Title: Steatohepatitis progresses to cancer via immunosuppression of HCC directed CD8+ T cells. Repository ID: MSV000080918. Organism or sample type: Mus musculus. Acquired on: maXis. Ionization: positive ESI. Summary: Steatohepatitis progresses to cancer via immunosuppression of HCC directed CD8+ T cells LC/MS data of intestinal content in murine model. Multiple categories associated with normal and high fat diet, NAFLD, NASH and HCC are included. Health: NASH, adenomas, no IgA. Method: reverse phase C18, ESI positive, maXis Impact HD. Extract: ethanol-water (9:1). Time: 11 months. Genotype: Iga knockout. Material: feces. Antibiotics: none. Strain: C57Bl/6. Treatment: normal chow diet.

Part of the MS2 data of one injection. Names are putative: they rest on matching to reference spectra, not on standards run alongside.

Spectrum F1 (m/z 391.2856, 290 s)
strong (>30%): 355.2642 [C24H35O2+ (2 H2O lost)] 373.2753 [C24H37O3+ (H2O lost)]
medium (5-30%): 107.0826 119.0848 [C9H11+] 133.0995 143.0857 [C11H11+] 147.1149 157.1018 [C12H13+] 173.1325 [C13H17+] 185.1321 [C14H17+] 193.1241 199.1447 229.1589 [C16H21O+] 241.1926 245.1557 247.1740 309.2573 [C23H33+ (CH6O4 lost)] 319.2410 [C24H31+ (H8O4 lost)] 337.2478 356.2708 [C24H36O2+•] 374.2818 [C24H38O3+•] 391.2849 [C24H39O4+ (precursor)]
Assignment: The ion is C24H39O4+. Class: Steroids and steroid derivatives.

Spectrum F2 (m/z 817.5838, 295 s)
strong (>30%): 373.2747 [C24H37O3+]
medium (5-30%): 247.1694 [C16H23O2+] 261.1848 [C17H25O2+] 355.2654 [C24H35O2+] 356.2708 374.2790 391.2858 [C24H39O4+] 817.5846 [C48H81O10+ (precursor)]
Assignment: The ion is C48H81O10+. Class: Steroids and steroid derivatives.
Candidates for C24H40O5 [2M+H]+, with the chance of each: cholic acid, CC(CCC(=O)O)C1CCC2C3C(O)CC4CC(O)CCC4(C)C3CC(O)C12C: 0.30 | other: 0.70

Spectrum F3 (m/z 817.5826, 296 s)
strong (>30%): 373.2734 [C24H37O3+] 374.2793
medium (5-30%): 261.1858 [C17H25O2+] 355.2632 [C24H35O2+] 391.2841 [C24H39O4+] 817.5839 [C48H81O10+ (precursor)]
weak (<5%): 247.1712 356.2683 392.2906 410.2481 799.5664 [C48H79O9+ (H2O lost)]
Assignment: The ion is C48H81O10+. Class: Steroids and steroid derivatives.
Candidates for C24H40O5 [2M+H]+, with the chance of each: cholic acid, CC(CCC(=O)O)C1CCC2C3C(O)CC4CC(O)CCC4(C)C3CC(O)C12C: 0.30 | 1,3,12-Trihydroxycholan-24-oic acid, CC(CCC(=O)O)C1CCC2C3CCC4CC(O)CC(O)C4(C)C3CC(O)C12C: 0.04 | 3alpha,11beta,12beta-Trihydroxy-5beta-cholan-24-oic Acid, CC(CCC(=O)O)C1CCC2C3CCC4CC(O)CCC4(C)C3C(O)C(O)C12C: 0.04 | 6a,12a-Dihydroxylithocholic acid, CC(CCC(=O)O)C1CCC2C3CC(O)C4CC(O)CCC4(C)C3CC(O)C12C: 0.03 | 3a,4b,12a-Trihydroxy-5b-cholanoic acid, CC(CCC(=O)O)C1CCC2C3CCC4C(O)C(O)CCC4(C)C3CC(O)C12C: 0.03 | other: 0.56

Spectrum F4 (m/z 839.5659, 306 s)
strong (>30%): 431.2778
medium (5-30%): 355.2628 373.2758 [C24H37O3+] 432.2809 632.4163 632.9183 633.4152 [C38H58NaO6+] 836.5641 837.0599 839.5653 [C48H80NaO10+ (precursor)]
weak (<5%): 356.2693 426.3230 427.3193 837.5578
Assignment: The ion is C48H80NaO10+. Class: Steroids and steroid derivatives.

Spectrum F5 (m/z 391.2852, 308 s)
strong (>30%): 355.2647 [C24H35O2+ (2 H2O lost)] 373.2748 [C24H37O3+ (H2O lost)]
medium (5-30%): 147.1168 [C11H15+] 159.1157 [C12H15+] 161.1322 [C12H17+] 173.1315 [C13H17+] 337.2532 [C24H33O+ (3 H2O lost)] 356.2691 374.2787 391.2865 [C24H39O4+ (precursor)]
weak (<5%): 119.0820 121.1023 145.1009 [C11H13+] 149.1321 [C11H17+] 165.1284 175.1454 199.1474 [C15H19+] 213.1630 [C16H21+] 241.1967 [C18H25+] 319.2442 [C24H31+ (H8O4 lost)] 343.2615 357.2682
Assignment: C24H40O5, [M+H-H2O]+: cholic acid or an isomer (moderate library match). CC(CCC(=O)O)C1CCC2C3C(O)CC4CC(O)CCC4(C)C3CC(O)C12C. Class: Steroids and steroid derivatives.

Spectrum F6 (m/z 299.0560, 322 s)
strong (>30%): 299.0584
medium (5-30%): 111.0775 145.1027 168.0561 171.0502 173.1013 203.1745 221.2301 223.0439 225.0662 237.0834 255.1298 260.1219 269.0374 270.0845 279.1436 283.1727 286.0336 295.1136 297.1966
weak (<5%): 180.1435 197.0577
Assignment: No confident match or formula.

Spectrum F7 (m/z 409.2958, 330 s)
strong (>30%): 161.1314 [C12H17+] 355.2608 [C24H35O2+ (3 H2O lost)] 373.2725 [C24H37O3+ (2 H2O lost)] 374.2833 [C24H38O3+•]
medium (5-30%): 119.0858 [C9H11+] 175.1153 177.1223 185.0982 185.1322 [C14H17+] 187.1512 199.1479 [C15H19+] 213.1683 239.1779 256.1786 337.2488 338.2177 339.2248 353.2498 355.2161 356.2746 389.2732 391.2892
Assignment: The ion is C24H41O5+. Class: Steroids and steroid derivatives.
Candidates for C24H40O5 [M+H]+, with the chance of each: Muricholic acid, CC(CCC(=O)O)C1CCC2C3C(O)C(O)C4CC(O)CCC4(C)C3CCC12C: 0.07 | 1,3,12-Trihydroxycholan-24-oic acid, CC(CCC(=O)O)C1CCC2C3CCC4CC(O)CC(O)C4(C)C3CC(O)C12C: 0.05 | other: 0.88

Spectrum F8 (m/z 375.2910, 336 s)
strong (>30%): 357.2807 [C24H37O2+ (H2O lost)]
medium (5-30%): 95.0832 109.1026 135.0954 147.1128 152.1193 163.1489 [C12H19+] 175.1461 207.1364 [C13H19O2+] 221.1674 241.1906 285.1871 290.1177 293.2082 321.2635 322.2607 339.2715 353.1992 355.2534 358.2843 359.3054 373.2744
Assignment: The ion is C24H39O3+. Class: Steroids and steroid derivatives.

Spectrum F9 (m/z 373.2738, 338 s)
strong (>30%): 355.2625 [C24H35O2+ (H2O lost)] 357.2806 373.2722 [C24H37O3+ (precursor)]
medium (5-30%): 119.0861 [C9H11+] 131.0876 133.1006 [C10H13+] 145.1024 147.1138 161.1348 173.1308 187.1479 [C14H19+] 199.1488 [C15H19+] 201.1655 211.1495 [C16H19+] 245.1561 247.1687 [C16H23O2+] 259.1658 261.1891 337.2541 [C24H33O+ (2 H2O lost)] 338.2346 339.2672 371.2566
Assignment: The ion is C24H37O3+. Class: Steroids and steroid derivatives.

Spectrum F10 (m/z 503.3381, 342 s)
strong (>30%): 449.3073 [C30H41O3+ (3 H2O lost)] 467.3155 [C30H43O4+ (2 H2O lost)] 485.3275 [C30H45O5+ (H2O lost)] 486.3334 487.3374
medium (5-30%): 119.0846 [C9H11+] 121.1023 133.1013 [C10H13+] 145.0999 147.1174 [C11H15+] 161.1335 [C12H17+] 173.1351 187.1526 201.1625 [C15H21+] 233.1552 247.1688 [C16H23O2+] 421.3124 [C29H41O2+ (CH6O4 lost)] 422.3152 [C29H42O2+•] 439.3198 [C29H43O3+ (CH2O2 + H2O lost)] 451.3226 457.3341 [C29H45O4+ (CH2O2 lost)] 469.3347
Assignment: The ion is C30H47O6+.
Candidates for C30H46O6 [M+H]+, with the chance of each: Medicagenic acid, CC1(C)CCC2(C(=O)O)CCC3(C)C(=CCC4C5(C)CC(O)C(O)C(C)(C(=O)O)C5CCC43C)C2C1: 0.16 | ilexgeninA, CC1CCC2(C(=O)O)CCC3(C)C(=CCC4C5(C)CCC(O)C(C)(C(=O)O)C5CCC43C)C2C1(C)O: 0.06 | 1-Hydroxy-2-oxopomolic acid, CC1CCC2(C(=O)O)CCC3(C)C(=CCC4C5(C)C(O)C(=O)C(O)C(C)(C)C5CCC43C)C2C1(C)O: 0.04 | other: 0.74

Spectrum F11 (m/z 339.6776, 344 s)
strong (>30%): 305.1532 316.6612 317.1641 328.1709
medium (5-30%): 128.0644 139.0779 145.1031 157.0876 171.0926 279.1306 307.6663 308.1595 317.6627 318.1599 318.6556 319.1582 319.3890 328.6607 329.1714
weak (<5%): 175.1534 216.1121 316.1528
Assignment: No confident match or formula.

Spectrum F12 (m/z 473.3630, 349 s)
strong (>30%): 455.3517 [C30H47O3+ (H2O lost)] 473.3628 [C30H49O4+ (precursor)]
medium (5-30%): 95.0838 109.1017 [C8H13+] 119.0846 [C9H11+] 135.1163 [C10H15+] 149.1339 163.1476 [C12H19+] 173.1319 [C13H17+] 177.1658 189.1668 193.1595 [C13H21O+] 203.1800 [C15H23+] 219.1749 [C15H23O+] 233.1969 271.2052 [C19H27O+] 279.1940 [C17H27O3+] 425.3449 437.3474 438.3502 443.3515 [C29H47O3+ (CH2O lost)] 456.3613 [C30H48O3+•]
Assignment: The ion is C30H49O4+.

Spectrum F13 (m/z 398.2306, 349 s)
strong (>30%): 257.2110 [C15H29O3+] 398.2306 [C17H37NO7P+ (precursor)]
medium (5-30%): 123.1173 [C9H15+] 158.9955 183.1768 198.0502 201.0022 211.1537 226.2225 258.2184 265.1390 291.2410 303.0277 337.1815 368.2732 380.2205 [C17H35NO6P+ (H2O lost)] 381.2986 383.1526 384.2499 396.2187 396.2724 396.7281
Assignment: Fragments are those of a lysophosphatidylethanolamine. Mass fits LPE 12:0, C17H36NO7P, as [M+H]+.

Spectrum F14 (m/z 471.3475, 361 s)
strong (>30%): 453.3392 [C30H45O3+ (H2O lost)] 471.3496 [C30H47O4+ (precursor)]
medium (5-30%): 115.0537 [C9H7+] 119.0840 145.1028 157.1011 [C12H13+] 159.1178 [C12H15+] 163.1479 [C12H19+] 171.1169 [C13H15+] 173.1371 187.1465 189.1647 [C14H21+] 201.1642 [C15H21+] 211.1502 217.1963 [C16H25+] 231.1408 233.1914 [C16H25O+] 259.1731 263.1629 [C16H23O3+] 407.3312 [C29H43O+ (CH2O2 + H2O lost)] 435.3295 454.3402
Assignment: The ion is C30H47O4+.

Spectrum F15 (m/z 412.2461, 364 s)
strong (>30%): 271.2281 [C16H31O3+] 272.2305
medium (5-30%): 80.9451 95.0863 [C7H11+] 100.9980 171.1152 173.1006 197.1860 206.9705 234.1388 237.0986 244.1037 249.1112 299.0004 312.8693 337.2008 350.2193 385.2278 389.1256 397.4525 398.3245 412.2492 [C18H39NO7P+ (precursor)]
Assignment: LPE 13:0, C18H38NO7P, [M+H]+; lysophosphatidylethanolamine by its class-specific fragments. Branching and the place of the chain on the backbone are not determined.

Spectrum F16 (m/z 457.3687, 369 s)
strong (>30%): 439.3574 [C30H47O2+ (H2O lost)] 457.3682 [C30H49O3+ (precursor)]
medium (5-30%): 109.1005 [C8H13+] 119.0848 [C9H11+] 121.1010 [C9H13+] 133.1020 [C10H13+] 135.1172 [C10H15+] 149.1337 161.1335 [C12H17+] 163.1469 [C12H19+] 173.1325 [C13H17+] 175.1475 [C13H19+] 177.1655 189.1626 [C14H21+] 203.1818 205.1605 221.1506 221.1923 231.1740 [C16H23O+] 421.3499 427.3554 [C29H47O2+ (CH2O lost)] 440.3626
Assignment: Likely formula C30H48O3 ([M+H]+, ion C30H49O3+).

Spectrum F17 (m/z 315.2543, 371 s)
strong (>30%): 279.2330 [C18H31O2+ (2 H2O lost)] 297.2435 [C18H33O3+ (H2O lost)]
medium (5-30%): 81.0695 [C6H9+] 95.0838 97.0999 109.0989 121.0991 123.1170 [C9H15+] 133.1006 [C10H13+] 145.1016 [C11H13+] 147.1167 [C11H15+] 151.1473 [C11H19+] 155.1077 [C9H15O2+] 165.1281 [C11H17O+] 197.1570 223.1700 243.2106 [C18H27+ (H8O4 lost)] 261.2211 [C18H29O+ (3 H2O lost)] 262.2301 280.2341 298.2455 315.2559 [C18H35O4+ (precursor)]
Assignment: The ion is C18H35O4+.

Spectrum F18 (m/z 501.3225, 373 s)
strong (>30%): 455.3154 [C29H43O4+ (CH2O2 lost)] 483.3116 [C30H43O5+ (H2O lost)] 484.3199 [C30H44O5+•] 501.3214 [C30H45O6+ (precursor)]
medium (5-30%): 145.1019 [C11H13+] 147.1162 [C11H15+] 149.0928 157.0988 159.1177 [C12H15+] 175.1470 [C13H19+] 185.1338 187.1511 199.1483 [C15H19+] 219.1387 [C14H19O2+] 221.1516 233.1525 [C15H21O2+] 355.2250 [C23H31O3+] 419.2954 [C29H39O2+ (CH6O4 lost)] 437.3056 [C29H41O3+ (CH2O2 + H2O lost)] 465.3033 467.3099 485.3140
Assignment: The ion is C30H45O6+.

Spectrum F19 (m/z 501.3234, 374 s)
strong (>30%): 455.3150 [C29H43O4+ (CH2O2 lost)] 483.3124 [C30H43O5+ (H2O lost)] 501.3205 [C30H45O6+ (precursor)]
medium (5-30%): 149.0961 [C10H13O+] 157.0981 159.1147 175.1460 185.1321 [C14H17+] 203.1465 211.1537 231.1379 [C15H19O2+] 233.1563 419.2968 [C29H39O2+ (CH6O4 lost)] 437.3060 [C29H41O3+ (CH2O2 + H2O lost)] 438.3106 447.2950 456.3155 465.3028 [C30H41O4+ (2 H2O lost)] 466.3020 483.2522 484.3146 499.3304
Assignment: The ion is C30H45O6+.

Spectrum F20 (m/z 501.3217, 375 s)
strong (>30%): 455.3187 483.3134 [C30H43O5+ (H2O lost)] 501.3215 [C30H45O6+ (precursor)]
medium (5-30%): 119.0838 149.0947 159.1176 [C12H15+] 161.1320 [C12H17+] 173.1311 175.1474 [C13H19+] 185.1335 [C14H17+] 187.1500 189.1615 203.1427 [C14H19O+] 221.1551 231.1389 [C15H19O2+] 245.1547 [C16H21O2+] 355.2246 [C23H31O3+] 419.2959 [C29H39O2+ (CH6O4 lost)] 437.3039 [C29H41O3+ (CH2O2 + H2O lost)] 465.2988 [C30H41O4+ (2 H2O lost)] 484.3117 487.3460
Assignment: The ion is C30H45O6+.

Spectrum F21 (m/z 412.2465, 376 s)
strong (>30%): 271.2290 394.2395 412.2455 [C18H39NO7P+ (precursor)]
medium (5-30%): 149.1331 [C11H17+] 155.0151 156.0710 159.0796 [C11H11O+] 197.1924 199.1155 203.1433 [C14H19O+] 215.1846 240.2290 249.1491 [C15H21O3+] 253.1890 272.2297 287.0665 287.1554 290.1724 331.2166 391.0943 394.3607 410.3002
Assignment: LPE 13:0, C18H38NO7P, [M+H]+; lysophosphatidylethanolamine by its class-specific fragments. The spectrum gives chain length, not branching or attachment site.

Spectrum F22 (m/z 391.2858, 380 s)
strong (>30%): 309.2591 [C23H33+ (CH6O4 lost)] 355.2634 [C24H35O2+ (2 H2O lost)] 373.2737 [C24H37O3+ (H2O lost)] 391.2860 [C24H39O4+ (precursor)]
medium (5-30%): 145.0999 215.1802 [C16H23+] 310.2627 337.2533 [C24H33O+ (3 H2O lost)] 356.2699 [C24H36O2+•] 374.2766
weak (<5%): 147.1160 149.1320 [C11H17+] 187.1492 199.1513 201.1651 227.1816 245.1520 [C16H21O2+] 327.2652
Assignment: Neutral formula C24H38O4 ([M+H]+); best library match 12-Ketolithocholic acid, SMILES CC(CCC(=O)O)C1CCC2C3CCC4CC(O)CCC4(C)C3CC(=O)C12C. Compound class: Lipids and lipid-like molecules / Steroids and steroid derivatives.

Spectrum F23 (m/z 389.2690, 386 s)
strong (>30%): 325.2526 [C23H33O+ (CH2O2 + H2O lost)] 371.2580 [C24H35O3+ (H2O lost)]
medium (5-30%): 107.0863 [C8H11+] 119.0843 [C9H11+] 135.1151 145.1003 [C11H13+] 190.9900 195.1440 199.1524 255.2116 [C19H27+] 259.1726 324.3191 326.2598 [C23H34O+•] 329.7684 335.2449 353.2471 [C24H33O2+ (2 H2O lost)] 355.2542 361.7685 372.2545 373.2701 383.1711 387.3242
Assignment: The ion is C24H37O4+.
Candidates for C24H36O4 [M+H]+, with the chance of each: 3,12-Diketocholanic acid, CC(CCC(=O)O)C1CCC2C3CCC4CC(=O)CCC4(C)C3CC(=O)C12C: 0.15 | other: 0.85

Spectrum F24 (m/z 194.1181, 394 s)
strong (>30%): 135.0443 [C8H7O2+ (C3H9N lost)] 194.1178 [C11H16NO2+ (precursor)]
medium (5-30%): 149.1076 164.9833
weak (<5%): 124.9669
Assignment: The ion is C11H16NO2+.

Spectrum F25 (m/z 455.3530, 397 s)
strong (>30%): 437.3418 [C30H45O2+ (H2O lost)] 455.3528 [C30H47O3+ (precursor)]
medium (5-30%): 95.0862 [C7H11+] 109.1007 [C8H13+] 135.1159 [C10H15+] 149.1320 [C11H17+] 159.1161 [C12H15+] 163.1473 [C12H19+] 173.1312 [C13H17+] 195.1716 219.1753 [C15H23O+] 221.1521 [C14H21O2+] 221.1947 261.1846 [C17H25O2+] 312.2894 327.2242 397.3052 419.3297 [C30H43O+ (2 H2O lost)] 421.3542 425.3408 [C29H45O2+ (CH2O lost)] 438.3447 439.3564
Assignment: The ion is C30H47O3+.
